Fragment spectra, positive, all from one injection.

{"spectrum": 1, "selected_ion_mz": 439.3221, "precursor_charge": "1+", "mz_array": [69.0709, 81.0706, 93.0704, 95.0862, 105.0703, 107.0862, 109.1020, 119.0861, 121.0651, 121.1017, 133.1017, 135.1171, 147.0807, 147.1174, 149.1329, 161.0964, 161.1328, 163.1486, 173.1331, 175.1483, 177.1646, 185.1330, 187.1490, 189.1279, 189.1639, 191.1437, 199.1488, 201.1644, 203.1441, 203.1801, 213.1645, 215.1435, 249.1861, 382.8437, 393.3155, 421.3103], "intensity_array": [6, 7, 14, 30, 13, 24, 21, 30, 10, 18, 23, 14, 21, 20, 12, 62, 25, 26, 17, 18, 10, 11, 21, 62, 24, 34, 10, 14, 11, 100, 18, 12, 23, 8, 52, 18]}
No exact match. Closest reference: 3-Hydroxy-11-ursen-28,13-olide, CC1CCC23CCC4(C)C5(C)CCC6C(C)(C)C(O)CCC6(C)C5C=CC4(OC2=O)C3C1C ([M+H-H2O]+ 437.3414), shifted by +1.9793 (+O -CH2). That gives C29H43O3+. The formula is firmer than the structure. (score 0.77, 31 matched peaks). Retention time: 4.2 min.
Assigned peaks: 81.0706 C6H9+; 93.0704 C7H9+; 95.0862 C7H11+; 105.0703 C8H9+; 107.0862 C8H11+; 109.1020 C8H13+; 119.0861 C9H11+; 121.0651 C8H9O+; 121.1017 C9H13+; 133.1017 C10H13+; 135.1171 C10H15+; 147.0807 C10H11O+; 147.1174 C11H15+; 149.1329 C11H17+; 161.0964 C11H13O+; 161.1328 C12H17+; 163.1486 C12H19+; 173.1331 C13H17+; 175.1483 C13H19+; 177.1646 C13H21+; 185.1330 C14H17+; 187.1490 C14H19+; 189.1279 C13H17O+; 189.1639 C14H21+; 191.1437 C13H19O+; 199.1488 C15H19+; 201.1644 C15H21+; 203.1441 C14H19O+; 203.1801 C15H23+; 213.1645 C16H21+; 215.1435 C15H19O+; 393.3155 C28H41O+ (loss of CH2O2)

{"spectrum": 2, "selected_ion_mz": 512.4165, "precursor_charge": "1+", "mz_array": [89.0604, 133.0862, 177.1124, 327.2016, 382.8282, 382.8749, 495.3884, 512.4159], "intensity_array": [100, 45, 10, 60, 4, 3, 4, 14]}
Likely formula C26H54O8 ([M+NH4]+, ion C26H58NO8+). Retention time: 5.2 min.
Candidates for C26H54O8 [M+NH4]+, with the chance of each: Dodecylheptaglycol, CCCCCCCCCCCCOCCOCCOCCOCCOCCOCCOCCO: 0.30; CCCCCCCCCCC(C)OCCOCCOCCOCCOCCOCCOCCO (in silico): 0.05; none of these: 0.65
Assigned peaks: 89.0604 C4H9O2+; 133.0862 C6H13O3+; 177.1124 C8H17O4+; 327.2016 C14H31O8+; 512.4159 C26H58NO8+ (precursor)

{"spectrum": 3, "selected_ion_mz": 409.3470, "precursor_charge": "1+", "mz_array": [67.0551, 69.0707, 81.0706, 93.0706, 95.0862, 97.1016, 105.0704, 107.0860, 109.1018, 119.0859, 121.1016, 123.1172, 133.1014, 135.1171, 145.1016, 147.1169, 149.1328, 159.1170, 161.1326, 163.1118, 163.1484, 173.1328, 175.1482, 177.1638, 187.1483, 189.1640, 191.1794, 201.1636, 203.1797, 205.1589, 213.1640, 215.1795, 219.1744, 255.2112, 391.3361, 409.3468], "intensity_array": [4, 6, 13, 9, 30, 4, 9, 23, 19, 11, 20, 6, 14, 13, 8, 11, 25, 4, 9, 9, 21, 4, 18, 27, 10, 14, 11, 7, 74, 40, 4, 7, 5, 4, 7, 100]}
Level 3: related to the [M+H-H2O]+ ion of Ursolic acid, CC1CCC2(C(=O)O)CCC3(C)C(=CCC4C5(C)CCC(O)C(C)(C)C5CCC43C)C2C1C, with -CH2O (-30.0106 Da). Ion formula C29H45O+. Treat the relationship as a lead only. Retention time: 4.6 min.
Assigned peaks: 67.0551 C5H7+; 69.0707 C5H9+; 81.0706 C6H9+; 93.0706 C7H9+; 95.0862 C7H11+; 97.1016 C7H13+; 105.0704 C8H9+; 107.0860 C8H11+; 109.1018 C8H13+; 119.0859 C9H11+; 121.1016 C9H13+; 123.1172 C9H15+; 133.1014 C10H13+; 135.1171 C10H15+; 145.1016 C11H13+; 147.1169 C11H15+; 149.1328 C11H17+; 159.1170 C12H15+; 161.1326 C12H17+; 163.1484 C12H19+; 173.1328 C13H17+; 175.1482 C13H19+; 177.1638 C13H21+; 187.1483 C14H19+; 189.1640 C14H21+; 191.1794 C14H23+; 201.1636 C15H21+; 203.1797 C15H23+; 205.1589 C14H21O+; 215.1795 C16H23+; 219.1744 C15H23O+; 409.3468 C29H45O+ (precursor)

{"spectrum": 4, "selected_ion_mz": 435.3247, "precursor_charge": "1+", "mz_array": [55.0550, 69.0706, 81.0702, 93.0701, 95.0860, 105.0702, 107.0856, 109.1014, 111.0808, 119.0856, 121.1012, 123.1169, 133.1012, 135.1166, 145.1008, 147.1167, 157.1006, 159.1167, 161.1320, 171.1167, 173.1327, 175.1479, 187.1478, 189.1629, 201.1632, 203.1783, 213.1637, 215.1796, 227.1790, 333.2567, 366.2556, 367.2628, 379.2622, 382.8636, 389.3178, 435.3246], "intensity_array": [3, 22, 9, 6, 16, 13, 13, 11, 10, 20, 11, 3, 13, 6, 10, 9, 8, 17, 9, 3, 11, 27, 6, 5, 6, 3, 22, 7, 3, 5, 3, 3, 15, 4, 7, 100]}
Ion formula C30H43O2+; adduct and structure open. Retention time: 4.8 min.
Assigned peaks: 55.0550 C4H7+; 69.0706 C5H9+; 81.0702 C6H9+; 93.0701 C7H9+; 95.0860 C7H11+; 105.0702 C8H9+; 107.0856 C8H11+; 109.1014 C8H13+; 111.0808 C7H11O+; 119.0856 C9H11+; 121.1012 C9H13+; 123.1169 C9H15+; 133.1012 C10H13+; 135.1166 C10H15+; 145.1008 C11H13+; 147.1167 C11H15+; 157.1006 C12H13+; 159.1167 C12H15+; 161.1320 C12H17+; 171.1167 C13H15+; 173.1327 C13H17+; 175.1479 C13H19+; 187.1478 C14H19+; 189.1629 C14H21+; 201.1632 C15H21+; 213.1637 C16H21+; 215.1796 C16H23+; 227.1790 C17H23+; 333.2567 C25H33+; 366.2556 C25H34O2+•; 367.2628 C25H35O2+ (loss of C5H8); 379.2622 C26H35O2+ (loss of C4H8); 435.3246 C30H43O2+ (precursor)

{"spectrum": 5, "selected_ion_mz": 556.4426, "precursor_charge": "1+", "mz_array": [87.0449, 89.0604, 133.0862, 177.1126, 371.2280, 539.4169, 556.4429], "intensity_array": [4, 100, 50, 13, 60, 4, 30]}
Likely formula C28H58O9 ([M+NH4]+, ion C28H62NO9+). Likely class: Organooxygen compounds. Retention time: 5.2 min.
Candidates for C28H58O9 [M+NH4]+, with the chance of each: Octaethylene glycol monododecyl ether, CCCCCCCCCCCCOCCOCCOCCOCCOCCOCCOCCOCCO: 0.54; none of these: 0.46
Assigned peaks: 89.0604 C4H9O2+; 133.0862 C6H13O3+; 177.1126 C8H17O4+; 371.2280 C16H35O9+; 539.4169 C28H59O9+ (loss of NH3); 556.4429 C28H62NO9+ (precursor)

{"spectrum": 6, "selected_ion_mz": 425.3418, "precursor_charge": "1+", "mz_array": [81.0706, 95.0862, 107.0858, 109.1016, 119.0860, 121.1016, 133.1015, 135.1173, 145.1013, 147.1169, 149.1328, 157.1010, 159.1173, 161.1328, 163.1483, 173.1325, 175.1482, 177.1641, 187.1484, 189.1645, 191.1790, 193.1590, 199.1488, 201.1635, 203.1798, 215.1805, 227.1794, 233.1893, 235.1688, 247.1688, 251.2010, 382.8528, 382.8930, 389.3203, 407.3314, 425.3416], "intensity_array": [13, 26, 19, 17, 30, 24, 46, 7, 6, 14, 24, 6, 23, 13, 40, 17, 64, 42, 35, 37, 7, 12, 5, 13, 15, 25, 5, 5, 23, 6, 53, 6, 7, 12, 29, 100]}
Ion formula C29H45O2+; adduct and structure open. Retention time: 4.7 min.
Assigned peaks: 81.0706 C6H9+; 95.0862 C7H11+; 107.0858 C8H11+; 109.1016 C8H13+; 119.0860 C9H11+; 121.1016 C9H13+; 133.1015 C10H13+; 135.1173 C10H15+; 145.1013 C11H13+; 147.1169 C11H15+; 149.1328 C11H17+; 157.1010 C12H13+; 159.1173 C12H15+; 161.1328 C12H17+; 163.1483 C12H19+; 173.1325 C13H17+; 175.1482 C13H19+; 177.1641 C13H21+; 187.1484 C14H19+; 189.1645 C14H21+; 191.1790 C14H23+; 193.1590 C13H21O+; 199.1488 C15H19+; 201.1635 C15H21+; 203.1798 C15H23+; 215.1805 C16H23+; 227.1794 C17H23+; 233.1893 C16H25O+; 235.1688 C15H23O2+; 247.1688 C16H23O2+; 251.2010 C16H27O2+; 389.3203 C29H41+ (loss of 2 H2O); 407.3314 C29H43O+ (loss of H2O); 425.3416 C29H45O2+ (precursor)

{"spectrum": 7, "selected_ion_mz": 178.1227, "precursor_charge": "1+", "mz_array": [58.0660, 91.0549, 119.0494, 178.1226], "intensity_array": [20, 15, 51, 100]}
Ion formula C11H16NO+; adduct and structure open. Retention time: 5.1 min.
Candidates for C11H16NO [M]+, with the chance of each: (3-formylphenyl)methyl-trimethylazanium, C[N+](C)(C)Cc1cccc(C=O)c1: 0.34; (2-formylphenyl)methyl-trimethylazanium, C[N+](C)(C)Cc1ccccc1C=O: 0.27; trimethyl(phenacyl)azanium, C[N+](C)(C)CC(=O)c1ccccc1: 0.16; (4-formylphenyl)methyl-trimethylazanium, C[N+](C)(C)Cc1ccc(C=O)cc1: 0.04; none of these: 0.19
Assigned peaks: 58.0660 C3H8N+; 91.0549 C7H7+ (loss of C4H9NO); 119.0494 C8H7O+ (loss of C3H9N); 178.1226 C11H16NO+ (precursor)

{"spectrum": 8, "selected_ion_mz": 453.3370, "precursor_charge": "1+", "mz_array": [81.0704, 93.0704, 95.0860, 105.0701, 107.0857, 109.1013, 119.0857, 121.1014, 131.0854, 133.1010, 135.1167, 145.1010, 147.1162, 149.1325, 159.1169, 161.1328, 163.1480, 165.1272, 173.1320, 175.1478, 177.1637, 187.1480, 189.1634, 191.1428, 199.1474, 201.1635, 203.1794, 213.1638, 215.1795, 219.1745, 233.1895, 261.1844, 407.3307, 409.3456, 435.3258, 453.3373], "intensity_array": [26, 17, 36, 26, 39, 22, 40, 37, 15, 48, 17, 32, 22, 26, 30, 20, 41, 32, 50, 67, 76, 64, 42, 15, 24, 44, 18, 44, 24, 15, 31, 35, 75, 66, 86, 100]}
Ion formula C30H45O3+; adduct and structure open. Retention time: 4.8 min.
Assigned peaks: 81.0704 C6H9+; 93.0704 C7H9+; 95.0860 C7H11+; 105.0701 C8H9+; 107.0857 C8H11+; 109.1013 C8H13+; 119.0857 C9H11+; 121.1014 C9H13+; 131.0854 C10H11+; 133.1010 C10H13+; 135.1167 C10H15+; 145.1010 C11H13+; 147.1162 C11H15+; 149.1325 C11H17+; 159.1169 C12H15+; 161.1328 C12H17+; 163.1480 C12H19+; 165.1272 C11H17O+; 173.1320 C13H17+; 175.1478 C13H19+; 177.1637 C13H21+; 187.1480 C14H19+; 189.1634 C14H21+; 191.1428 C13H19O+; 199.1474 C15H19+; 201.1635 C15H21+; 203.1794 C15H23+; 213.1638 C16H21+; 215.1795 C16H23+; 219.1745 C15H23O+; 233.1895 C16H25O+; 261.1844 C17H25O2+; 407.3307 C29H43O+ (loss of CH2O2); 409.3456 C29H45O+ (loss of CO2); 435.3258 C30H43O2+ (loss of H2O); 453.3373 C30H45O3+ (precursor)

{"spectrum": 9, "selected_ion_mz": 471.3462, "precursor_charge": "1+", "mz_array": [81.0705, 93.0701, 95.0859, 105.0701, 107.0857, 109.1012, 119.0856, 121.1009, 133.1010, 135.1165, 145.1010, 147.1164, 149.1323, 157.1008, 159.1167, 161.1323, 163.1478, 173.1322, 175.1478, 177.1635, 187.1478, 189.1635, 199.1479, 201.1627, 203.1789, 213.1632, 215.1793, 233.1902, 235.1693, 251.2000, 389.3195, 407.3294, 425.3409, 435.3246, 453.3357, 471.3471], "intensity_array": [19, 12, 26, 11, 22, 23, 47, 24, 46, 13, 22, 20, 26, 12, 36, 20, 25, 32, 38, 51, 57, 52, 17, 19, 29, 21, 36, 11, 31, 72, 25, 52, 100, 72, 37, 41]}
Ion formula C30H47O4+; adduct and structure open. Retention time: 4.7 min.
Assigned peaks: 81.0705 C6H9+; 93.0701 C7H9+; 95.0859 C7H11+; 105.0701 C8H9+; 107.0857 C8H11+; 109.1012 C8H13+; 119.0856 C9H11+; 121.1009 C9H13+; 133.1010 C10H13+; 135.1165 C10H15+; 145.1010 C11H13+; 147.1164 C11H15+; 149.1323 C11H17+; 157.1008 C12H13+; 159.1167 C12H15+; 161.1323 C12H17+; 163.1478 C12H19+; 173.1322 C13H17+; 175.1478 C13H19+; 177.1635 C13H21+; 187.1478 C14H19+; 189.1635 C14H21+; 199.1479 C15H19+; 203.1789 C15H23+; 213.1632 C16H21+; 215.1793 C16H23+; 233.1902 C16H25O+; 235.1693 C15H23O2+; 251.2000 C16H27O2+; 389.3195 C29H41+ (loss of CH6O4); 407.3294 C29H43O+ (loss of CH2O2 + H2O); 425.3409 C29H45O2+ (loss of CH2O2); 435.3246 C30H43O2+ (loss of 2 H2O); 453.3357 C30H45O3+ (loss of H2O); 471.3471 C30H47O4+ (precursor)

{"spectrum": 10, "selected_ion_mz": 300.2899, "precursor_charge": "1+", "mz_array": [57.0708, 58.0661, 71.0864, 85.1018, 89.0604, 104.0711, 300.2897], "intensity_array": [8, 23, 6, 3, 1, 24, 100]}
Ion formula C18H38NO2+; adduct and structure open. Retention time: 4.2 min.
Candidates, with the chance of each: laurcetium, CCCCCCCCCCCC[N+](C)(C)CC(=O)OCC as [M]+: 0.06; carboxymethyl-dimethyl-tetradecylazanium, CCCCCCCCCCCCCC[N+](C)(C)CC(=O)O as [M+H]+: 0.04; none of these: 0.90
Assigned peaks: 57.0708 C4H9+; 58.0661 C3H8N+; 71.0864 C5H11+; 85.1018 C6H13+; 104.0711 C4H10NO2+; 300.2897 C18H38NO2+ (precursor)

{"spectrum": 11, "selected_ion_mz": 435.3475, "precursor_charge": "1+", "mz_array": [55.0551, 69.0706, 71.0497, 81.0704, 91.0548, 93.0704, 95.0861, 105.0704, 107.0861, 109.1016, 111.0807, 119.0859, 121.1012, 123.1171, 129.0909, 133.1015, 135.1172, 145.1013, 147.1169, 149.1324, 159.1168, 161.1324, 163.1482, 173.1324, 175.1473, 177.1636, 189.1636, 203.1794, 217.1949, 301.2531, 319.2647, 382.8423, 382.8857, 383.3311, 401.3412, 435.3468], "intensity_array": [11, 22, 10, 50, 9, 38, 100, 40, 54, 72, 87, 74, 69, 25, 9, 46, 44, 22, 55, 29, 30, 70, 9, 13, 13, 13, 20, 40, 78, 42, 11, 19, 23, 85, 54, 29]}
Ion formula C27H47O4+; adduct and structure open. Retention time: 4.8 min.
Assigned peaks: 55.0551 C4H7+; 69.0706 C5H9+; 71.0497 C4H7O+; 81.0704 C6H9+; 91.0548 C7H7+; 93.0704 C7H9+; 95.0861 C7H11+; 105.0704 C8H9+; 107.0861 C8H11+; 109.1016 C8H13+; 111.0807 C7H11O+; 119.0859 C9H11+; 121.1012 C9H13+; 123.1171 C9H15+; 129.0909 C7H13O2+; 133.1015 C10H13+; 135.1172 C10H15+; 145.1013 C11H13+; 147.1169 C11H15+; 149.1324 C11H17+; 159.1168 C12H15+; 161.1324 C12H17+; 163.1482 C12H19+; 173.1324 C13H17+; 177.1636 C13H21+; 189.1636 C14H21+; 203.1794 C15H23+; 217.1949 C16H25+; 301.2531 C21H33O+; 319.2647 C21H35O2+; 435.3468 C27H47O4+ (precursor)

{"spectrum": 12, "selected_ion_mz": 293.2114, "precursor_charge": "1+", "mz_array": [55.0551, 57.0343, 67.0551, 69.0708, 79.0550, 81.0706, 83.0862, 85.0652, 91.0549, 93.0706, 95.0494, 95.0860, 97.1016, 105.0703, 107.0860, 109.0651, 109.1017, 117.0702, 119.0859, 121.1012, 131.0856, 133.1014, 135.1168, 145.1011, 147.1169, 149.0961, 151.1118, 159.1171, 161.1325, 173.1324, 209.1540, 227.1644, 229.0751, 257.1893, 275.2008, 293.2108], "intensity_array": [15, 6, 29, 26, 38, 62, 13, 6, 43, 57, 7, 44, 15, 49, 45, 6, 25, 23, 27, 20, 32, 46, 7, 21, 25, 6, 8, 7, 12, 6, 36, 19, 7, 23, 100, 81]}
Ion formula C18H29O3+; adduct and structure open. Likely class: Fatty Acyls. Retention time: 4.3 min.
Assigned peaks: 55.0551 C4H7+; 57.0343 C3H5O+; 67.0551 C5H7+; 69.0708 C5H9+; 79.0550 C6H7+; 81.0706 C6H9+; 83.0862 C6H11+; 85.0652 C5H9O+; 91.0549 C7H7+; 93.0706 C7H9+; 95.0494 C6H7O+; 95.0860 C7H11+; 97.1016 C7H13+; 105.0703 C8H9+; 107.0860 C8H11+; 109.0651 C7H9O+; 109.1017 C8H13+; 117.0702 C9H9+; 119.0859 C9H11+; 121.1012 C9H13+; 131.0856 C10H11+; 133.1014 C10H13+; 135.1168 C10H15+; 145.1011 C11H13+; 147.1169 C11H15+; 149.0961 C10H13O+; 151.1118 C10H15O+; 159.1171 C12H15+; 161.1325 C12H17+; 173.1324 C13H17+; 209.1540 C13H21O2+ (loss of C5H8O); 227.1644 C13H23O3+ (loss of C5H6); 257.1893 C18H25O+ (loss of 2 H2O); 275.2008 C18H27O2+ (loss of H2O); 293.2108 C18H29O3+ (precursor)

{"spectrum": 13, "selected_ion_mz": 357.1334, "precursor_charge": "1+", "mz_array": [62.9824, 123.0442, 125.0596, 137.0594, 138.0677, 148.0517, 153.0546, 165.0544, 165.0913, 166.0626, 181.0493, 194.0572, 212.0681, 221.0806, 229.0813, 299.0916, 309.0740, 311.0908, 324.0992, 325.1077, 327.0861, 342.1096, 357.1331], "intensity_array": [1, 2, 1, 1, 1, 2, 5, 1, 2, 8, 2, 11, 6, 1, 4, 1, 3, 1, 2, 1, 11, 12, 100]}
Likely formula C20H20O6 ([M+H]+, ion C20H21O6+). Retention time: 4.7 min.
Assigned peaks: 123.0442 C7H7O2+; 125.0596 C7H9O2+; 137.0594 C8H9O2+; 148.0517 C9H8O2+•; 153.0546 C8H9O3+; 165.0544 C9H9O3+; 165.0913 C10H13O2+; 166.0626 C9H10O3+•; 181.0493 C9H9O4+; 194.0572 C10H10O4+•; 212.0681 C10H12O5+•; 221.0806 C12H13O4+; 299.0916 C17H15O5+ (loss of C3H6O); 311.0908 C18H15O5+ (loss of C2H6O); 324.0992 C19H16O5+•; 325.1077 C19H17O5+ (loss of CH4O); 327.0861 C18H15O6+ (loss of C2H6); 342.1096 C19H18O6+•; 357.1331 C20H21O6+ (precursor)

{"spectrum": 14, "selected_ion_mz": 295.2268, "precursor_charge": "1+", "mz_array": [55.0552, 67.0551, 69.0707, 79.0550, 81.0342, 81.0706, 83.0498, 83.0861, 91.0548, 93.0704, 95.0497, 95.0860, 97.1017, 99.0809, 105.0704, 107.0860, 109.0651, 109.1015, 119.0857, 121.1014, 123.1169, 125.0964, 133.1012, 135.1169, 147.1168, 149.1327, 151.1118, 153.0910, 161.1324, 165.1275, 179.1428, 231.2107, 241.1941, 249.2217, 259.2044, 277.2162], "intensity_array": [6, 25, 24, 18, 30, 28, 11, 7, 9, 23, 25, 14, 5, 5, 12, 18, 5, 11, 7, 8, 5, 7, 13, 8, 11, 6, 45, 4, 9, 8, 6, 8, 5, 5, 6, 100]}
Ion formula C18H31O3+; adduct and structure open. Likely class: Fatty Acyls. Retention time: 4.7 min.
Assigned peaks: 55.0552 C4H7+; 67.0551 C5H7+; 69.0707 C5H9+; 79.0550 C6H7+; 81.0342 C5H5O+; 81.0706 C6H9+; 83.0498 C5H7O+; 83.0861 C6H11+; 91.0548 C7H7+; 93.0704 C7H9+; 95.0497 C6H7O+; 95.0860 C7H11+; 97.1017 C7H13+; 99.0809 C6H11O+; 105.0704 C8H9+; 107.0860 C8H11+; 109.0651 C7H9O+; 109.1015 C8H13+; 119.0857 C9H11+; 121.1014 C9H13+; 123.1169 C9H15+; 125.0964 C8H13O+; 133.1012 C10H13+; 135.1169 C10H15+; 147.1168 C11H15+; 149.1327 C11H17+; 151.1118 C10H15O+; 153.0910 C9H13O2+; 161.1324 C12H17+; 165.1275 C11H17O+; 179.1428 C12H19O+; 231.2107 C17H27+ (loss of CH2O2 + H2O); 241.1941 C18H25+ (loss of 3 H2O); 249.2217 C17H29O+ (loss of CH2O2); 277.2162 C18H29O2+ (loss of H2O)

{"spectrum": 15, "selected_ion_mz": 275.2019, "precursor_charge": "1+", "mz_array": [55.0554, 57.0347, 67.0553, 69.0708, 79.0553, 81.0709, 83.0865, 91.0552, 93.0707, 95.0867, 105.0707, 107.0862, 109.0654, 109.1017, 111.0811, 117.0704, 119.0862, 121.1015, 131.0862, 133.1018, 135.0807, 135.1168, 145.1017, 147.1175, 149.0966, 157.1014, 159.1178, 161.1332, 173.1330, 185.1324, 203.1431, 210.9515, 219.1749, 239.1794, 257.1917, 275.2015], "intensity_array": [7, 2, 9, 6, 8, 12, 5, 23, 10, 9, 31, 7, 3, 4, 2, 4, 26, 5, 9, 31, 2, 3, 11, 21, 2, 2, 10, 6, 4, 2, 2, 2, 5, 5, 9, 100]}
Ion formula C18H27O2+; adduct and structure open. Likely class: Fatty Acyls. Retention time: 4.3 min.
Assigned peaks: 55.0554 C4H7+; 57.0347 C3H5O+; 67.0553 C5H7+; 69.0708 C5H9+; 79.0553 C6H7+; 81.0709 C6H9+; 83.0865 C6H11+; 91.0552 C7H7+; 93.0707 C7H9+; 95.0867 C7H11+; 105.0707 C8H9+; 107.0862 C8H11+; 109.0654 C7H9O+; 109.1017 C8H13+; 111.0811 C7H11O+; 117.0704 C9H9+; 119.0862 C9H11+; 121.1015 C9H13+; 131.0862 C10H11+; 133.1018 C10H13+; 135.0807 C9H11O+; 135.1168 C10H15+; 145.1017 C11H13+; 147.1175 C11H15+; 149.0966 C10H13O+; 157.1014 C12H13+; 159.1178 C12H15+; 161.1332 C12H17+; 173.1330 C13H17+; 185.1324 C14H17+ (loss of C4H10O2); 203.1431 C14H19O+ (loss of C4H8O); 219.1749 C15H23O+ (loss of C3H4O); 239.1794 C18H23+ (loss of 2 H2O); 257.1917 C18H25O+ (loss of H2O); 275.2015 C18H27O2+ (precursor)

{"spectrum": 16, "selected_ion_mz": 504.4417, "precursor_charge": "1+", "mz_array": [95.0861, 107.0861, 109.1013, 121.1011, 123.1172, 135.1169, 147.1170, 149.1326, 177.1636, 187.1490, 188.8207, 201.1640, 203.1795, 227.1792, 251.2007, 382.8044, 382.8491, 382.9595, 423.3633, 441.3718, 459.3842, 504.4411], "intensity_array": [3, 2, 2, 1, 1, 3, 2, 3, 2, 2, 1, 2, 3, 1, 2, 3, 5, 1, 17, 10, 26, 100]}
Ion formula C32H58NO3+; adduct and structure open. Retention time: 5.3 min.
Assigned peaks: 95.0861 C7H11+; 107.0861 C8H11+; 109.1013 C8H13+; 121.1011 C9H13+; 123.1172 C9H15+; 135.1169 C10H15+; 147.1170 C11H15+; 149.1326 C11H17+; 177.1636 C13H21+; 187.1490 C14H19+; 201.1640 C15H21+; 203.1795 C15H23+; 227.1792 C17H23+; 251.2007 C16H27O2+; 423.3633 C30H47O+ (loss of C2H11NO2); 441.3718 C30H49O2+ (loss of C2H9NO); 459.3842 C30H51O3+ (loss of C2H7N); 504.4411 C32H58NO3+ (precursor)

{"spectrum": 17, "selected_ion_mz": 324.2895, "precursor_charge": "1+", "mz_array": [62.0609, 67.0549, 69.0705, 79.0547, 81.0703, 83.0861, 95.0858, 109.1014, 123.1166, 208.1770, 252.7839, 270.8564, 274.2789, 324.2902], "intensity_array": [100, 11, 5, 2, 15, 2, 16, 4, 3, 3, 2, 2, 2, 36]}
Lipid NAE 18:2 (C20H37NO2, [M+H]+); chains and positions are not fixed. Retention time: 5.2 min.
Assigned peaks: 62.0609 C2H8NO+; 67.0549 C5H7+; 69.0705 C5H9+; 81.0703 C6H9+; 95.0858 C7H11+; 109.1014 C8H13+; 324.2902 C20H38NO2+ (precursor)

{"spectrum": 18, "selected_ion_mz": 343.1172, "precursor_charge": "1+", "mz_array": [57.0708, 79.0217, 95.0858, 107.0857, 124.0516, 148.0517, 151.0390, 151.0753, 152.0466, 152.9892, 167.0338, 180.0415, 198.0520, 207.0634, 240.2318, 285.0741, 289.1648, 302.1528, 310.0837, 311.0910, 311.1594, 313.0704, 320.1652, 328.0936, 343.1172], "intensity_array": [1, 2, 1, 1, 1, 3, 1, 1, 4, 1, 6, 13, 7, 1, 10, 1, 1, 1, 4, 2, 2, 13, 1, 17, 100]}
Likely formula C19H18O6 ([M+H]+, ion C19H19O6+). Retention time: 3.8 min.
Assigned peaks: 95.0858 C7H11+; 148.0517 C9H8O2+•; 151.0753 C9H11O2+; 152.0466 C8H8O3+•; 167.0338 C8H7O4+; 180.0415 C9H8O4+•; 198.0520 C9H10O5+•; 310.0837 C18H14O5+•; 311.0910 C18H15O5+ (loss of CH4O); 313.0704 C17H13O6+ (loss of C2H6); 328.0936 C18H16O6+•; 343.1172 C19H19O6+ (precursor)

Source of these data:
Species: Byttneria aspera
MS platform: Q Exactive
This injection: material: leaves; method: Q Exactive, reverse phase C18, ESI positive; extract: ethyl acetate (100%)
Study: sdiv ecometabolomics toydataset
